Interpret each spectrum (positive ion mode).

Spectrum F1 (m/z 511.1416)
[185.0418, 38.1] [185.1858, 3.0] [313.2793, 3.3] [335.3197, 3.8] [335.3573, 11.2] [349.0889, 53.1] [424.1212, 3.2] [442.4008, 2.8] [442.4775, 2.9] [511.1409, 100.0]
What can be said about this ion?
The ion is C21H28NaO13+. Estimated probability 0.93. tR 2.4 min.

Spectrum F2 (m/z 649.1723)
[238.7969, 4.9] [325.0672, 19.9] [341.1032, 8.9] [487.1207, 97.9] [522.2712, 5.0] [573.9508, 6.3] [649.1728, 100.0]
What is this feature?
The ion is C28H34NaO16+. Estimated probability 0.94. tR 2.0 min.

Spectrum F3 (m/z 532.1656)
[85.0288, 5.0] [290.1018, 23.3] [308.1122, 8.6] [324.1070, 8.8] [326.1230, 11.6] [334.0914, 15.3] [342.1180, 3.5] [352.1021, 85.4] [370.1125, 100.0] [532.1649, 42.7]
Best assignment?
The ion is C22H30NO14+. Estimated probability 0.94. tR 2.3 min.

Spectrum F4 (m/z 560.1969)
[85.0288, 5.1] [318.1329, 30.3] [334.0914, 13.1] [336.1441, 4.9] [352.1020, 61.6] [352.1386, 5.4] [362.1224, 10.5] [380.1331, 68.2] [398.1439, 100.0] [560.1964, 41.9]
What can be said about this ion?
Level 4: C24H34NO14+. tR 1.9 min.

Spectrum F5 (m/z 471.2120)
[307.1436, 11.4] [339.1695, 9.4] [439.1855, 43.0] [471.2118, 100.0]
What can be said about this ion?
Likely formula C25H30N2O7 ([M+H]+, ion C25H31N2O7+). Class: Strychnos alkaloids. Estimated probability 0.99. tR 2.1 min.
Possible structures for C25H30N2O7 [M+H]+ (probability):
16% CC=C1CN2CCC34C(=C(C(=O)OC)C1CC23)Nc1c(OC2OCC(O)C(O)C2O)cccc14
84% other

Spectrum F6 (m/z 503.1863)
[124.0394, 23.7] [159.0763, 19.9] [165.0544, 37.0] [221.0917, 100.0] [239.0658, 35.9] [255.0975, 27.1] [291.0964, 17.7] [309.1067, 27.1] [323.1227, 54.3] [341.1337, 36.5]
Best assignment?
Likely formula C21H30N2O12 ([M+H]+, ion C21H31N2O12+). Estimated probability 0.95. tR 2.5 min.

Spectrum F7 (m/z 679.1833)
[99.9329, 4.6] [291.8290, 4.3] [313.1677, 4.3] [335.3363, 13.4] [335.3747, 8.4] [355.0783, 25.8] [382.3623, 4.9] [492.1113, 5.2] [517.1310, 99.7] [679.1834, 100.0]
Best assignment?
Likely formula C29H36O17 ([M+Na]+, ion C29H36NaO17+). Estimated probability 0.95. tR 2.1 min.
Possible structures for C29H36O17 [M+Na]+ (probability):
19% COc1cc(C2Oc3cc(O)cc(OC4OC(CO)C(O)C(O)C4O)c3C=C2OC2OC(CO)C(O)C(O)C2O)cc(OC)c1O
5% COc1cc(C2Oc3cc(OC4OC(CO)C(O)C(O)C4O)cc(O)c3C=C2OC2OC(CO)C(O)C(O)C2O)cc(OC)c1O
76% other

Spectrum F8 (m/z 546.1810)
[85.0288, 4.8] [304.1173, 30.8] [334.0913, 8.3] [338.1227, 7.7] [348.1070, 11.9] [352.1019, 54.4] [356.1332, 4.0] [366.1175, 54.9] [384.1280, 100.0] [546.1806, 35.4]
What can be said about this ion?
Best ion formula, uncertain: C23H32NO14+. This ion alone may not settle the call. Estimated probability 0.63. tR 2.3 min.

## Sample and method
Species: Catharanthus roseus
MS platform: Orbitrap Fusion
Sample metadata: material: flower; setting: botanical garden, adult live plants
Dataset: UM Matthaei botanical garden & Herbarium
